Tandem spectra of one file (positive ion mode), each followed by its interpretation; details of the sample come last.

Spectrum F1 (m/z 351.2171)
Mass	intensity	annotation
99.0441	100	C5H7O2+
205.1225	98	C13H17O2+
333.2069	92	C20H29O4+ loss of H2O
107.0856	70	C8H11+
315.1963	69	C20H27O3+ loss of 2 H2O
223.1326	64	C13H19O3+
109.0649	62	C7H9O+
95.0856	58	C7H11+
93.0700	56	C7H9+
151.1119	52	C10H15O+
216.1312	52
123.0805	52
111.0805	50	C7H11O+
133.1013	50
121.1013	46
85.0650	46	C5H9O+
125.0961	45	C8H13O+
135.0805	44
Call: Composition C20H31O5+; not identified further. Estimated probability 1.00. Retention time: 572 s.

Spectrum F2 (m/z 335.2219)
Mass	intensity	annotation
317.2120	100	C20H29O3+ loss of H2O
113.0962	96	C7H13O+
99.0441	72	C5H7O2+
201.1639	70	C15H21+
299.2018	64
107.0856	62	C8H11+
93.0699	62	C7H9+
95.0856	59	C7H11+
119.0856	57	C9H11+
145.1012	52
121.1013	51
133.1013	51
85.0650	48	C5H9O+
123.0805	48
189.1274	46	C13H17O+
109.0649	45	C7H9O+
105.0700	43	C8H9+
151.1119	42	C10H15O+
Call: Composition C20H31O4+; not identified further. Estimated probability 1.00. Retention time: 575 s.

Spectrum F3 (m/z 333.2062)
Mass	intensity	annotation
315.1957	100	C20H27O3+ loss of H2O
149.0963	79
109.0649	74	C7H9O+
167.1068	71	C10H15O2+
297.1851	64	C20H25O2+ loss of 2 H2O
145.1013	63
107.0856	60	C8H11+
151.1119	60	C10H15O+
135.0806	55
121.1012	53
93.0700	49	C7H9+
95.0856	48	C7H11+
159.1170	48	C12H15+
99.0441	48	C5H7O2+
122.0812	46
85.0650	45	C5H9O+
119.0856	42	C9H11+
133.1014	40
Call: Composition C20H29O4+; not identified further. Estimated probability 1.00. Retention time: 575 s.

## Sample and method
Source given for the study: environmental samples
Acquired on: Q Exactive
Study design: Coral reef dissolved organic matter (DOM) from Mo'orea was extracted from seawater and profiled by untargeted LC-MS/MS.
Method: Q Exactive LC-MS/MS, PPL extract
Setting: coral reef, Mo'orea
Material: seawater DOM (PPL extract)
Project: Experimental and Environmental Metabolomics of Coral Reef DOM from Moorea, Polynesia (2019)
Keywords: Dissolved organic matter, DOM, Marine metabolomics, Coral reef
